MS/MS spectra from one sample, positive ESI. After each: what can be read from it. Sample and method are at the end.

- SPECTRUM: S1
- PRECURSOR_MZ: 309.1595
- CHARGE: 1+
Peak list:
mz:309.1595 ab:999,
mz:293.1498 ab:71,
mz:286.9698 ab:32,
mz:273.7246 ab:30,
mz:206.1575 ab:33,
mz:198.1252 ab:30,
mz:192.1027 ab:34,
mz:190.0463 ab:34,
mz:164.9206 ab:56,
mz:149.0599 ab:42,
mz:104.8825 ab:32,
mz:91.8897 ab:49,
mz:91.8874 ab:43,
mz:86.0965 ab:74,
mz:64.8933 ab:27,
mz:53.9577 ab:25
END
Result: Unassigned. RT 2.2 min.

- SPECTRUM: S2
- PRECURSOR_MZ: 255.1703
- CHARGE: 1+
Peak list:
mz:255.1702 ab:999 = C13H23N2O3+ (precursor),
mz:239.1262 ab:14,
mz:238.1629 ab:28,
mz:238.1077 ab:16,
mz:237.1596 ab:183 = C13H21N2O2+ (H2O lost),
mz:220.1522 ab:22,
mz:219.1489 ab:181 = C13H19N2O+ (2 H2O lost),
mz:213.9225 ab:15,
mz:193.8859 ab:14,
mz:191.1548 ab:28 = C12H19N2+ (CH2O2 + H2O lost),
mz:187.9171 ab:13,
mz:167.0703 ab:35 = C9H11O3+ (C4H12N2 lost),
mz:97.1286 ab:13,
mz:95.0492 ab:15 = C6H7O+ (C7H16N2O2 lost),
mz:92.9244 ab:13,
mz:89.0598 ab:31,
mz:83.9909 ab:12,
mz:69.0703 ab:15 = C5H9+ (C8H14N2O3 lost),
mz:54.0650 ab:11
END
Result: Ion formula C13H23N2O3+; adduct and structure open. Confidence 0.98. RT 2.2 min.
Candidates for C13H22N2O3 [M+H]+, with the chance of each: O=C(O)CCCCCCCCC(O)c1cnc[nH]1 (in silico) (0.11); none of these (0.89)

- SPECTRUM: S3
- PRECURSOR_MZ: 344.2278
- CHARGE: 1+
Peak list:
mz:328.2048 ab:44,
mz:327.2012 ab:215 = C14H31O8+ (NH3 lost),
mz:283.1754 ab:19,
mz:239.1487 ab:18,
mz:221.1383 ab:20,
mz:178.1157 ab:15,
mz:177.1123 ab:118 = C8H17O4+ (*CCOCCOCCOCCO),
mz:151.0968 ab:12,
mz:149.0962 ab:13,
mz:134.0894 ab:40,
mz:133.0862 ab:598 = C6H13O3+ (*CCOCCOCCO),
mz:107.0493 ab:31,
mz:90.0631 ab:42,
mz:89.0597 ab:999 = C4H9O2+ (*CCOCCO),
mz:87.0441 ab:16,
mz:86.0966 ab:14,
mz:73.0651 ab:11
END
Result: [M+NH4]+ of C14H30O8: heptaethylene glycol, OCCOCCOCCOCCOCCOCCOCCO. Confidence 0.96. RT 2.2 min.
Candidates for C14H30O8 [M+NH4]+, with the chance of each: heptaethylene glycol, OCCOCCOCCOCCOCCOCCOCCO (0.96); none of these (0.04)

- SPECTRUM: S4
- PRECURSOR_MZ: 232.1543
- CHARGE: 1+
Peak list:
mz:232.1541 ab:82 = C11H22NO4+ (precursor),
mz:208.9561 ab:82,
mz:197.1173 ab:86 = C11H17O3+ (H2O + NH3 lost),
mz:179.1068 ab:213 = C11H15O2+ (2 H2O + NH3 lost),
mz:170.1172 ab:75 = C9H16NO2+ (C2H6O2 lost),
mz:169.0861 ab:71 = C9H13O3+ (C2H9NO lost),
mz:164.9302 ab:104,
mz:157.0859 ab:292 = C8H13O3+ (C3H9NO lost),
mz:139.0757 ab:999 = C8H11O2+ (C3H11NO2 lost),
mz:137.0964 ab:102 = C9H13O+ (C2H9NO3 lost),
mz:133.1015 ab:87 = C10H13+ (CH9NO4 lost),
mz:119.0855 ab:85 = C9H11+ (C2H11NO4 lost),
mz:111.0806 ab:542 = C7H11O+ (C4H11NO3 lost),
mz:97.1013 ab:88 = C7H13+ (C4H9NO4 lost),
mz:97.0648 ab:77 = C6H9O+ (C5H13NO3 lost),
mz:93.0699 ab:93 = C7H9+ (C4H13NO4 lost),
mz:92.9687 ab:46,
mz:87.0182 ab:60
END
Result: Ion formula C11H22NO4+; adduct and structure open. Confidence 1.00. RT 2.2 min.

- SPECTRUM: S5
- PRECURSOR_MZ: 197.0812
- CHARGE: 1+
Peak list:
mz:197.0812 ab:161 = C10H13O4+ (precursor),
mz:182.0578 ab:32,
mz:181.0859 ab:48,
mz:180.0738 ab:34,
mz:179.0704 ab:330 = C10H11O3+ (H2O lost),
mz:174.9851 ab:29,
mz:158.0026 ab:38,
mz:152.0424 ab:114,
mz:151.0753 ab:39,
mz:151.0390 ab:999 = C8H7O3+ (C2H6O lost),
mz:149.0598 ab:25,
mz:137.0963 ab:24,
mz:137.0600 ab:24,
mz:126.0633 ab:30,
mz:125.0599 ab:349 = C7H9O2+ (C3H4O2 lost),
mz:125.0026 ab:62,
mz:110.0363 ab:25,
mz:106.9921 ab:47,
mz:95.0492 ab:42 = C6H7O+ (C4H6O3 lost),
mz:73.0286 ab:315 = C3H5O2+ (C7H8O2 lost),
mz:70.0654 ab:28,
mz:55.0183 ab:24
END
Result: Ion formula C10H13O4+; adduct and structure open. Likely class: Organooxygen compounds. Confidence 1.00. RT 2.2 min.

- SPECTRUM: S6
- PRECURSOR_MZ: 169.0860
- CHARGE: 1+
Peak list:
mz:169.0860 ab:263 = C9H13O3+ (precursor),
mz:151.0754 ab:281 = C9H11O2+ (H2O lost),
mz:146.0300 ab:76,
mz:141.0549 ab:66 = C7H9O3+ (C2H4 lost),
mz:128.0193 ab:135,
mz:127.0755 ab:50 = C7H11O2+ (C2H2O lost),
mz:125.0599 ab:146 = C7H9O2+ (C2H4O lost),
mz:124.0840 ab:82,
mz:123.0806 ab:999 = C8H11O+ (CH2O2 lost),
mz:111.0805 ab:51 = C7H11O+ (C2H2O2 lost),
mz:111.0442 ab:140 = C6H7O2+ (C3H6O lost),
mz:110.0600 ab:54,
mz:109.0649 ab:293 = C7H9O+ (C2H4O2 lost),
mz:107.0857 ab:62 = C8H11+ (CH2O3 lost),
mz:105.0700 ab:126 = C8H9+ (CH2O2 + H2O lost),
mz:100.1120 ab:47,
mz:99.0441 ab:54 = C5H7O2+ (C4H6O lost),
mz:97.0648 ab:75 = C6H9O+ (C3H4O2 lost),
mz:95.0855 ab:524 = C7H11+ (C2H2O3 lost),
mz:81.0700 ab:247 = C6H9+ (C3H4O3 lost),
mz:79.0543 ab:141 = C6H7+ (C3H6O3 lost),
mz:67.0545 ab:72 = C5H7+ (C4H6O3 lost)
END
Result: Ion formula C9H13O3+; adduct and structure open. Confidence 1.00. RT 2.2 min.

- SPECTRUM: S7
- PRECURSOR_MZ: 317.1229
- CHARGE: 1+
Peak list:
mz:281.1020 ab:167 = C14H17O6+ (2 H2O lost),
mz:263.0910 ab:274 = C14H15O5+ (3 H2O lost),
mz:251.0904 ab:94,
mz:235.0963 ab:121 = C13H15O4+ (CH6O4 lost),
mz:227.0912 ab:139 = C11H15O5+ (C3H6O3 lost),
mz:221.0806 ab:157 = C12H13O4+ (C2H8O4 lost),
mz:219.1126 ab:113,
mz:210.0844 ab:100,
mz:209.0810 ab:650 = C11H13O4+ (C3H8O4 lost),
mz:197.0812 ab:539 = C10H13O4+ (C4H8O4 lost),
mz:194.0577 ab:999 = C10H10O4+•,
mz:192.0780 ab:97,
mz:185.0813 ab:366 = C9H13O4+ (C5H8O4 lost),
mz:182.0577 ab:164 = C9H10O4+•,
mz:178.0626 ab:132 = C10H10O3+•,
mz:170.0575 ab:145 = C8H10O4+•,
mz:167.0704 ab:235 = C9H11O3+ (C5H10O5 lost),
mz:155.1179 ab:104,
mz:97.0284 ab:141 = C5H5O2+,
mz:87.0441 ab:95 = C4H7O2+,
mz:81.0336 ab:200 = C5H5O+,
mz:69.0337 ab:102 = C4H5O+
END
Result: C14H21O8+; most likely C14H20O8 as [M+H]+. No structure assigned. Confidence 0.94. RT 2.2 min.

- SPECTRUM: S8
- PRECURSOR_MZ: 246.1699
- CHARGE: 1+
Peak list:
mz:224.9270 ab:176,
mz:212.1363 ab:75,
mz:211.1330 ab:525 = C12H19O3+ (H2O + NH3 lost),
mz:193.1227 ab:382 = C12H17O2+ (2 H2O + NH3 lost),
mz:175.1120 ab:217 = C12H15O+ (H9NO3 lost),
mz:169.1222 ab:404 = C10H17O2+ (C2H7NO2 lost),
mz:153.0910 ab:567 = C9H13O2+ (C3H11NO2 lost),
mz:151.1120 ab:279 = C10H15O+ (C2H9NO3 lost),
mz:151.0759 ab:64 = C9H11O2+ (C3H13NO2 lost),
mz:135.0807 ab:420 = C9H11O+ (C3H13NO3 lost),
mz:133.1013 ab:140 = C10H13+ (C2H11NO4 lost),
mz:124.0871 ab:684,
mz:123.0804 ab:79 = C8H11O+ (C4H13NO3 lost),
mz:111.0805 ab:80 = C7H11O+ (C5H13NO3 lost),
mz:109.0649 ab:380 = C7H9O+ (C5H15NO3 lost),
mz:99.0804 ab:61 = C6H11O+ (C6H13NO3 lost),
mz:99.0441 ab:999 = C5H7O2+ (C7H17NO2 lost),
mz:95.0854 ab:101 = C7H11+ (C5H13NO4 lost),
mz:95.0492 ab:621 = C6H7O+ (C6H17NO3 lost),
mz:93.0698 ab:126 = C7H9+ (C5H15NO4 lost),
mz:86.0966 ab:57,
mz:71.0494 ab:100 = C4H7O+ (C8H17NO3 lost)
END
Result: C12H24NO4+; most likely C12H20O4 as [M+NH4]+. No structure assigned. Confidence 0.94. RT 2.2 min.

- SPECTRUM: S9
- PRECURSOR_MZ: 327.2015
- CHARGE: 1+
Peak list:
mz:303.9182 ab:37,
mz:289.9884 ab:38,
mz:264.8727 ab:48,
mz:257.2669 ab:35,
mz:224.0914 ab:37,
mz:210.1129 ab:73,
mz:205.1078 ab:36,
mz:195.1027 ab:34,
mz:177.1125 ab:114 = C8H17O4+ (*CCOCCOCCOCCO),
mz:134.0894 ab:38,
mz:133.1722 ab:37,
mz:133.0862 ab:548 = C6H13O3+ (*CCOCCOCCO),
mz:116.0709 ab:40,
mz:107.0490 ab:49 = C7H7O+,
mz:99.0440 ab:115 = C5H7O2+,
mz:90.0631 ab:45,
mz:89.0597 ab:999 = C4H9O2+ (*CCOCCO),
mz:87.0442 ab:41 = C4H7O2+,
mz:86.0964 ab:34,
mz:70.0654 ab:94
END
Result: [M+H]+ of C14H30O8: heptaethylene glycol, OCCOCCOCCOCCOCCOCCOCCO. Confidence 0.97. RT 2.3 min.
Candidates for C14H30O8 [M+H]+, with the chance of each: heptaethylene glycol, OCCOCCOCCOCCOCCOCCOCCO (0.97); none of these (0.03)

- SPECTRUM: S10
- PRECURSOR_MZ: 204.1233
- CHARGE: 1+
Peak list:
mz:188.1003 ab:86,
mz:188.0706 ab:29,
mz:187.0968 ab:599 = C9H15O4+ (NH3 lost),
mz:171.1016 ab:118,
mz:170.0891 ab:72,
mz:169.0859 ab:672 = C9H13O3+ (H2O + NH3 lost),
mz:163.9398 ab:32,
mz:152.0788 ab:77,
mz:151.0754 ab:912 = C9H11O2+ (2 H2O + NH3 lost),
mz:143.1069 ab:125 = C8H15O2+ (CH3NO2 lost),
mz:141.0912 ab:239 = C8H13O2+ (CH5NO2 lost),
mz:133.0649 ab:43 = C9H9O+ (H9NO3 lost),
mz:124.0840 ab:87,
mz:123.0806 ab:999 = C8H11O+ (CH7NO3 lost),
mz:109.0649 ab:187 = C7H9O+ (C2H9NO3 lost),
mz:105.0700 ab:90 = C8H9+ (CH9NO4 lost),
mz:97.0649 ab:43 = C6H9O+ (C3H9NO3 lost),
mz:95.0856 ab:199 = C7H11+ (C2H7NO4 lost),
mz:90.9766 ab:55,
mz:83.0855 ab:33,
mz:81.0700 ab:165 = C6H9+ (C3H9NO4 lost),
mz:79.0544 ab:93 = C6H7+ (C3H11NO4 lost)
END
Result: C9H18NO4+; most likely C9H14O4 as [M+NH4]+. No structure assigned. Confidence 0.98. RT 2.3 min.

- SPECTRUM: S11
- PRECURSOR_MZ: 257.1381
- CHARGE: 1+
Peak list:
mz:257.1363 ab:50 = C13H21O5+ (precursor),
mz:221.1170 ab:27,
mz:183.1016 ab:40,
mz:177.0914 ab:66 = C11H13O2+ (C2H8O3 lost),
mz:175.0753 ab:56 = C11H11O2+ (C2H10O3 lost),
mz:166.0947 ab:43,
mz:165.0911 ab:319 = C10H13O2+ (C3H8O3 lost),
mz:163.0755 ab:71 = C10H11O2+ (C3H10O3 lost),
mz:155.0697 ab:29,
mz:149.1328 ab:28,
mz:144.1020 ab:41,
mz:138.0633 ab:105,
mz:137.0600 ab:999 = C8H9O2+ (C5H12O3 lost),
mz:134.0683 ab:67,
mz:133.0650 ab:638 = C9H9O+ (C4H12O4 lost),
mz:121.0651 ab:40,
mz:105.0700 ab:108 = C8H9+ (C5H12O5 lost),
mz:95.0490 ab:36,
mz:84.9597 ab:29,
mz:83.0491 ab:27,
mz:75.0442 ab:42 = C3H7O2+ (C10H14O3 lost),
mz:57.0339 ab:64 = C3H5O+
END
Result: C13H21O5+; most likely C13H20O5 as [M+H]+. No structure assigned. Confidence 0.95. RT 2.3 min.
Candidates for C13H20O5 [M+H]+, with the chance of each: 2-[4-(3-Hydroxypropyl)-2-methoxyphenoxy]-1,3-propanediol, COc1cc(CCCO)ccc1OC(CO)CO (0.17); none of these (0.83)

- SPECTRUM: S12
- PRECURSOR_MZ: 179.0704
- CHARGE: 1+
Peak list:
mz:174.9849 ab:138,
mz:163.0753 ab:170,
mz:162.0549 ab:132,
mz:157.9738 ab:126,
mz:155.9748 ab:50,
mz:150.0632 ab:141,
mz:149.0598 ab:999 = C9H9O2+ (CH2O lost),
mz:139.9634 ab:162,
mz:135.0805 ab:51 = C9H11O+ (CO2 lost),
mz:133.0650 ab:587 = C9H9O+ (CH2O2 lost),
mz:129.9793 ab:150,
mz:123.0806 ab:57 = C8H11O+ (C2O2 lost),
mz:121.1013 ab:67,
mz:121.0650 ab:177 = C8H9O+ (C2H2O2 lost),
mz:111.9684 ab:629,
mz:105.0699 ab:151 = C8H9+ (C2H2O3 lost),
mz:105.0334 ab:76 = C7H5O+ (C3H6O2 lost),
mz:93.0698 ab:56 = C7H9+ (C3H2O3 lost),
mz:91.8891 ab:52,
mz:91.0541 ab:67 = C7H7+ (C3H4O3 lost),
mz:85.0283 ab:58 = C4H5O2+ (C6H6O lost),
mz:80.0496 ab:85
END
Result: Ion formula C10H11O3+; adduct and structure open. Possibly formed in the source. Confidence 1.00. RT 2.3 min.

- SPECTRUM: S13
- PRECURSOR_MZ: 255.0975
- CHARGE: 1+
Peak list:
mz:255.0974 ab:65 = C11H15N2O5+ (precursor),
mz:239.0749 ab:146,
mz:238.0709 ab:999 = C11H12NO5+ (NH3 lost),
mz:237.1484 ab:45,
mz:237.0868 ab:345 = C11H13N2O4+ (H2O lost),
mz:237.0756 ab:48,
mz:220.0608 ab:42 = C11H10NO4+ (H2O + NH3 lost),
mz:219.0762 ab:93 = C11H11N2O3+ (2 H2O lost),
mz:210.0586 ab:49,
mz:194.0815 ab:55 = C10H12NO3+ (CH3NO2 lost),
mz:183.1019 ab:55 = C10H15O3+ (CN2O2 lost),
mz:167.0704 ab:40,
mz:165.0910 ab:160 = C10H13O2+ (CH2N2O3 lost),
mz:138.0186 ab:112 = C6H4NO3+ (C5H11NO2 lost),
mz:137.0600 ab:236 = C8H9O2+ (C3H6N2O3 lost),
mz:133.0649 ab:177 = C9H9O+ (C2H6N2O4 lost),
mz:107.0855 ab:38,
mz:105.0699 ab:62 = C8H9+ (C3H6N2O5 lost),
mz:101.0597 ab:123 = C5H9O2+ (C6H6N2O3 lost),
mz:99.0441 ab:75 = C5H7O2+ (C6H8N2O3 lost),
mz:89.0599 ab:34,
mz:83.0492 ab:39
END
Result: Ion formula C11H15N2O5+; adduct and structure open. Confidence 1.00. RT 2.3 min.

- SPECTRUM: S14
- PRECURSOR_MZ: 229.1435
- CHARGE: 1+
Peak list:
mz:214.0863 ab:114,
mz:211.1329 ab:101 = C12H19O3+ (H2O lost),
mz:188.0710 ab:129,
mz:183.0920 ab:82,
mz:169.1223 ab:322 = C10H17O2+ (C2H4O2 lost),
mz:168.0809 ab:68,
mz:158.0965 ab:293,
mz:153.0911 ab:252 = C9H13O2+ (C3H8O2 lost),
mz:151.1116 ab:104 = C10H15O+ (C2H6O3 lost),
mz:135.0806 ab:169 = C9H11O+ (C3H10O3 lost),
mz:133.1014 ab:63 = C10H13+ (C2H8O4 lost),
mz:130.0653 ab:54,
mz:111.0805 ab:54 = C7H11O+ (C5H10O3 lost),
mz:109.0649 ab:233 = C7H9O+ (C5H12O3 lost),
mz:105.0699 ab:55 = C8H9+ (C4H12O4 lost),
mz:100.0473 ab:54,
mz:99.0440 ab:999 = C5H7O2+ (C7H14O2 lost),
mz:96.0524 ab:45,
mz:95.0854 ab:57 = C7H11+ (C5H10O4 lost),
mz:95.0491 ab:662 = C6H7O+ (C6H14O3 lost),
mz:93.0698 ab:69 = C7H9+ (C5H12O4 lost),
mz:71.0494 ab:90 = C4H7O+ (C8H14O3 lost)
END
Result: C12H21O4+; most likely C12H20O4 as [M+H]+. No structure assigned. Confidence 0.96. RT 2.3 min.
Candidates for C12H20O4 [M+H]+, with the chance of each: 11-hydroxydodecane-2,5,8-trione, CC(=O)CCC(=O)CCC(=O)CCC(C)O (0.10); none of these (0.90)

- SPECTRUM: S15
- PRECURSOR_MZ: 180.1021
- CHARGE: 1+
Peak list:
mz:180.1020 ab:988 = C10H14NO2+ (precursor),
mz:174.9851 ab:69,
mz:162.0549 ab:68,
mz:157.9738 ab:98,
mz:150.0913 ab:131 = C9H12NO+ (CH2O lost),
mz:149.0599 ab:97 = C9H9O2+ (CH5N lost),
mz:139.9634 ab:156,
mz:133.0651 ab:61 = C9H9O+ (CH5NO lost),
mz:129.9792 ab:191,
mz:123.0805 ab:121 = C8H11O+ (C2H3NO lost),
mz:121.1013 ab:136 = C9H13+ (CHNO2 lost),
mz:120.0808 ab:69 = C8H10N+ (C2H4O2 lost),
mz:112.9669 ab:70,
mz:111.9684 ab:703,
mz:101.0597 ab:595 = C5H9O2+ (C5H5N lost),
mz:94.0651 ab:122 = C6H8N+ (C4H6O2 lost),
mz:83.0492 ab:116 = C5H7O+ (C5H7NO lost),
mz:81.0529 ab:58,
mz:80.0496 ab:999 = C5H6N+ (C5H8O2 lost),
mz:70.9420 ab:64,
mz:59.0495 ab:64 = C3H7O+ (C7H7NO lost),
mz:55.0547 ab:274 = C4H7+ (C6H7NO2 lost)
END
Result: Ion formula C10H14NO2+; adduct and structure open. Confidence 0.99. RT 2.3 min.
Candidates for C10H14NO2 [M]+, with the chance of each: carboxybutylpyridinium, O=C(O)CCCC[n+]1ccccc1 (0.16); none of these (0.84)

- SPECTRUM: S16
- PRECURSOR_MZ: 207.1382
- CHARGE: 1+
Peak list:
mz:207.1382 ab:595 = C13H19O2+ (precursor),
mz:189.1280 ab:145 = C13H17O+ (H2O lost),
mz:184.9697 ab:394,
mz:162.0549 ab:212,
mz:151.0390 ab:181,
mz:149.0962 ab:999 = C10H13O+ (C3H6O lost),
mz:149.0598 ab:256 = C9H9O2+ (C4H10 lost),
mz:147.1171 ab:163 = C11H15+ (C2H4O2 lost),
mz:143.9970 ab:205,
mz:125.9866 ab:136,
mz:125.0600 ab:134 = C7H9O2+ (C6H10 lost),
mz:123.1170 ab:185 = C9H15+ (C4H4O2 lost),
mz:123.0804 ab:332 = C8H11O+ (C5H8O lost),
mz:121.1012 ab:132 = C9H13+ (C4H6O2 lost),
mz:121.0652 ab:148 = C8H9O+ (C5H10O lost),
mz:119.0858 ab:158 = C9H11+ (C4H8O2 lost),
mz:107.0856 ab:243 = C8H11+ (C5H8O2 lost),
mz:105.0701 ab:131 = C8H9+ (C5H10O2 lost),
mz:99.0441 ab:139 = C5H7O2+ (C8H12 lost),
mz:95.0856 ab:329 = C7H11+ (C6H8O2 lost),
mz:85.0285 ab:302 = C4H5O2+ (C9H14 lost),
mz:84.9598 ab:681
END
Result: Ion formula C13H19O2+; adduct and structure open. Confidence 1.00. RT 2.3 min.

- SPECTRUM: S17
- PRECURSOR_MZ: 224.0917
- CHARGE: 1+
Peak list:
mz:224.0915 ab:102 = C11H14NO4+ (precursor),
mz:207.1382 ab:64,
mz:206.0813 ab:65 = C11H12NO3+ (H2O lost),
mz:200.9729 ab:98,
mz:183.0849 ab:139,
mz:182.0814 ab:999 = C9H12NO3+ (C2H2O lost),
mz:177.9563 ab:68,
mz:165.0740 ab:133,
mz:164.0706 ab:946 = C9H10NO2+ (C2H4O2 lost),
mz:159.9691 ab:54,
mz:156.9825 ab:61,
mz:155.9746 ab:92,
mz:149.0962 ab:62 = C10H13O+ (CHNO3 lost),
mz:141.9588 ab:108,
mz:123.1169 ab:63,
mz:123.0806 ab:61 = C8H11O+ (C3H3NO3 lost),
mz:123.0635 ab:50,
mz:122.0602 ab:696 = C7H8NO+ (C4H6O3 lost),
mz:113.9638 ab:92,
mz:95.0855 ab:99 = C7H11+ (C4H3NO4 lost),
mz:93.0699 ab:53 = C7H9+ (C4H5NO4 lost),
mz:85.0284 ab:68 = C4H5O2+ (C7H9NO2 lost)
END
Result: C11H14NO4+; most likely C11H13NO4 as [M+H]+. No structure assigned. Confidence 0.94. RT 2.3 min.
Candidates for C11H13NO4 [M+H]+, with the chance of each: 3-(3-acetamido-4-hydroxyphenyl)propanoic acid, CC(=O)Nc1cc(CCC(=O)O)ccc1O (0.26); none of these (0.74)

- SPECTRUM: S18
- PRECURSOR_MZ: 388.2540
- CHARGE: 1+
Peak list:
mz:372.2308 ab:22,
mz:371.2274 ab:105 = C16H35O9+ (NH3 lost),
mz:327.2014 ab:10,
mz:283.1749 ab:18,
mz:221.1384 ab:14,
mz:207.1380 ab:12,
mz:178.1157 ab:11,
mz:177.1122 ab:111 = C8H17O4+ (*CCOCCOCCOCCO),
mz:149.0962 ab:15,
mz:134.0894 ab:36,
mz:133.0861 ab:551 = C6H13O3+ (*CCOCCOCCO),
mz:131.0704 ab:13,
mz:123.0805 ab:11,
mz:107.0703 ab:10,
mz:95.0855 ab:19,
mz:90.0630 ab:50,
mz:89.0597 ab:999 = C4H9O2+ (*CCOCCO),
mz:87.0441 ab:39,
mz:73.0650 ab:12
END
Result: [M+NH4]+ of C16H34O9: Octaethylene glycol, OCCOCCOCCOCCOCCOCCOCCOCCO. Confidence 0.90. RT 2.4 min.
Candidates for C16H34O9 [M+NH4]+, with the chance of each: Octaethylene glycol, OCCOCCOCCOCCOCCOCCOCCOCCO (0.90); none of these (0.10)

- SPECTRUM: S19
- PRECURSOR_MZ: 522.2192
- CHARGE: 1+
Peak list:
mz:307.1185 ab:73,
mz:289.1071 ab:115,
mz:265.1065 ab:139 = C14H17O5+,
mz:261.1119 ab:80 = C15H17O4+,
mz:247.0962 ab:77 = C14H15O4+,
mz:223.0963 ab:93 = C12H15O4+,
mz:209.0807 ab:94 = C11H13O4+,
mz:199.0969 ab:283 = C10H15O4+,
mz:187.0602 ab:76 = C8H11O5+,
mz:182.0895 ab:63,
mz:181.0861 ab:611 = C10H13O3+,
mz:163.0601 ab:324 = C6H11O5+,
mz:145.0497 ab:612 = C6H9O4+,
mz:128.0424 ab:93,
mz:127.0391 ab:999 = C6H7O3+,
mz:109.0284 ab:76 = C6H5O2+,
mz:103.0390 ab:666 = C4H7O3+,
mz:99.0439 ab:180 = C5H7O2+,
mz:97.0284 ab:184 = C5H5O2+,
mz:85.0285 ab:701 = C4H5O2+,
mz:81.0337 ab:86 = C5H5O+,
mz:69.0338 ab:47 = C4H5O+
END
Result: C22H36NO13+; most likely C22H32O13 as [M+NH4]+. No structure assigned. Confidence 0.99. RT 2.4 min.

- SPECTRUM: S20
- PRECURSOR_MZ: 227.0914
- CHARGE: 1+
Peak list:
mz:227.0917 ab:237 = C11H15O5+ (precursor),
mz:209.0810 ab:312 = C11H13O4+ (H2O lost),
mz:208.1530 ab:50,
mz:182.1177 ab:35,
mz:182.0531 ab:84,
mz:181.0858 ab:56 = C10H13O3+ (CH2O2 lost),
mz:181.0496 ab:892 = C9H9O4+ (C2H6O lost),
mz:163.9403 ab:30,
mz:156.0737 ab:72,
mz:155.0703 ab:999 = C8H11O3+ (C3H4O2 lost),
mz:149.0962 ab:44 = C10H13O+ (CH2O4 lost),
mz:141.0503 ab:41,
mz:140.0470 ab:446 = C7H8O3+•,
mz:135.0806 ab:40 = C9H11O+ (C2H4O4 lost),
mz:125.0962 ab:55 = C8H13O+ (C3H2O4 lost),
mz:123.0805 ab:41 = C8H11O+ (C3H4O4 lost),
mz:123.0441 ab:146 = C7H7O2+ (C4H8O3 lost),
mz:107.0857 ab:32,
mz:90.9766 ab:196,
mz:81.0700 ab:37,
mz:73.0286 ab:417 = C3H5O2+ (C8H10O3 lost),
mz:55.0183 ab:53 = C3H3O+ (C8H12O4 lost)
END
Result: C11H15O5+; most likely C11H14O5 as [M+H]+. No structure assigned. Likely class: Organooxygen compounds. Confidence 0.99. RT 2.4 min.
Candidates for C11H14O5 [M+H]+, with the chance of each: COc1cc(C(=O)CCO)cc(OC)c1O (0.44); COc1cc(C(=O)CCO)cc(CO)c1O (0.03); none of these (0.53)

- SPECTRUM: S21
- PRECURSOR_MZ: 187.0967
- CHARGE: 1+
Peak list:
mz:187.0969 ab:69 = C9H15O4+ (precursor),
mz:169.0859 ab:75 = C9H13O3+ (H2O lost),
mz:163.9403 ab:26,
mz:153.0910 ab:45,
mz:152.0786 ab:22,
mz:151.0754 ab:215 = C9H11O2+ (2 H2O lost),
mz:142.0945 ab:21,
mz:141.0912 ab:203 = C8H13O2+ (CH2O2 lost),
mz:128.9507 ab:20,
mz:125.0963 ab:29,
mz:124.0839 ab:94,
mz:123.0805 ab:999 = C8H11O+ (CH2O2 + H2O lost),
mz:111.0805 ab:32,
mz:109.0648 ab:20,
mz:107.0856 ab:30,
mz:105.0700 ab:109 = C8H9+ (CH6O4 lost),
mz:96.0888 ab:39,
mz:95.0855 ab:416 = C7H11+ (C2H4O4 lost),
mz:81.0700 ab:287 = C6H9+ (C3H6O4 lost),
mz:79.0544 ab:141 = C6H7+ (C3H8O4 lost),
mz:67.0545 ab:25,
mz:55.9349 ab:28
END
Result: Ion formula C9H15O4+; adduct and structure open. Confidence 1.00. RT 2.4 min.

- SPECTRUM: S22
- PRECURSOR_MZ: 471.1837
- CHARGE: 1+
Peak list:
mz:471.1833 ab:999 = C20H32NaO11+ (precursor),
mz:441.1739 ab:35 = C19H30NaO10+ (CH2O lost),
mz:433.3852 ab:26,
mz:297.9510 ab:29,
mz:289.1286 ab:24 = C13H21O7+ (C7H11NaO4 lost),
mz:277.1043 ab:49 = C13H18NaO5+ (C7H14O6 lost),
mz:260.9885 ab:26 = C8H5O10+,
mz:259.0786 ab:86 = C9H16NaO7+,
mz:250.1757 ab:24,
mz:235.0894 ab:41,
mz:234.0860 ab:362 = C11H15NaO4+•,
mz:203.0529 ab:31 = C6H12NaO6+,
mz:201.0375 ab:26 = C6H10NaO6+,
mz:185.0424 ab:71 = C6H10NaO5+,
mz:113.1521 ab:22,
mz:113.0209 ab:29 = C3H6NaO3+,
mz:95.0103 ab:38 = C3H4NaO2+,
mz:91.8884 ab:48,
mz:86.0965 ab:34,
mz:56.0677 ab:17
END
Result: C20H32NaO11+; most likely C20H32O11 as [M+Na]+. No structure assigned. Confidence 0.95. RT 2.4 min.
Candidates for C20H32O11 [M+Na]+, with the chance of each: COc1cc(CCCO)cc(OC)c1OC(CO)COC1OC(CO)C(O)C(O)C1O (in silico) (0.19); COc1cc(OC(CO)COC2OC(CO)C(O)C(O)C2O)c(OC)cc1CCCO (0.13); none of these (0.68)

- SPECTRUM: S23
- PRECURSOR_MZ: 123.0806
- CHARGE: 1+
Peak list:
mz:123.0806 ab:812 = C8H11O+ (precursor),
mz:118.0350 ab:48,
mz:112.0395 ab:36,
mz:105.0699 ab:88 = C8H9+ (H2O lost),
mz:101.0249 ab:38,
mz:100.0243 ab:244,
mz:96.0443 ab:59,
mz:95.0855 ab:263 = C7H11+ (CO lost),
mz:95.0490 ab:111 = C6H7O+ (C2H4 lost),
mz:88.0231 ab:445,
mz:84.0446 ab:51,
mz:83.0604 ab:42,
mz:82.0139 ab:72,
mz:81.0700 ab:175 = C6H9+ (C2H2O lost),
mz:81.0145 ab:37,
mz:79.0543 ab:312 = C6H7+ (C2H4O lost),
mz:79.0180 ab:999 = C5H3O+ (C3H8 lost),
mz:70.0129 ab:350,
mz:67.0545 ab:142 = C5H7+ (C3H4O lost),
mz:61.0077 ab:42,
mz:56.9652 ab:286,
mz:55.0547 ab:37
END
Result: C8H11O+; most likely C8H10O as [M+H]+. No structure assigned. Confidence 0.97. RT 2.4 min.

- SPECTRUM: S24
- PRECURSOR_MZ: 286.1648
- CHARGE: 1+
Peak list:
mz:286.1647 ab:59 = C14H24NO5+ (precursor),
mz:253.1068 ab:24,
mz:240.1592 ab:72 = C13H22NO3+ (CH2O2 lost),
mz:213.1125 ab:33,
mz:207.1381 ab:22,
mz:197.0814 ab:22,
mz:195.1019 ab:62 = C11H15O3+ (C3H9NO2 lost),
mz:193.0863 ab:28,
mz:173.0641 ab:67,
mz:172.0604 ab:999 = C7H10NO4+ (C7H14O lost),
mz:167.0770 ab:23,
mz:167.0704 ab:122 = C9H11O3+ (C5H13NO2 lost),
mz:163.0751 ab:45,
mz:144.0657 ab:148 = C6H10NO3+ (C8H14O2 lost),
mz:142.0864 ab:40,
mz:135.0807 ab:21,
mz:128.0707 ab:37,
mz:126.0550 ab:40 = C6H8NO2+ (C8H16O3 lost),
mz:125.0962 ab:24,
mz:125.0599 ab:20,
mz:107.0491 ab:38,
mz:70.0654 ab:33
END
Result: C14H24NO5+; most likely C14H23NO5 as [M+H]+. No structure assigned. Confidence 0.92. RT 2.5 min.

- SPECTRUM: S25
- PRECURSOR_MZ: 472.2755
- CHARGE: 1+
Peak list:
mz:455.2478 ab:139 = C20H39O11+ (NH3 lost),
mz:444.3083 ab:65,
mz:305.1579 ab:59,
mz:177.1127 ab:62 = C8H17O4+,
mz:175.0962 ab:85 = C8H15O4+,
mz:155.0703 ab:198 = C8H11O3+,
mz:151.0967 ab:150 = C6H15O4+,
mz:140.8727 ab:61,
mz:133.0861 ab:514 = C6H13O3+,
mz:131.0703 ab:106 = C6H11O3+,
mz:128.0367 ab:63,
mz:126.1279 ab:97,
mz:125.0601 ab:146 = C7H9O2+,
mz:111.0442 ab:255 = C6H7O2+,
mz:99.0441 ab:437 = C5H7O2+,
mz:91.8899 ab:62,
mz:89.0597 ab:999 = C4H9O2+,
mz:87.0441 ab:437 = C4H7O2+,
mz:86.0966 ab:76,
mz:83.0492 ab:128 = C5H7O+,
mz:81.0337 ab:74 = C5H5O+,
mz:69.0338 ab:214 = C4H5O+
END
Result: Ion formula C20H42NO11+; adduct and structure open. Confidence 0.97. RT 2.5 min.

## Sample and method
Sample origin: Homo sapiens
Instrument: Q Exactive
Study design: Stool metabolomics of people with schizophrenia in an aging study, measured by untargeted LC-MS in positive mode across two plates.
Method: positive mode, Q Exactive
Material: stool
Clinical group: schizophrenia
Dataset: Schizophrenia and aging study
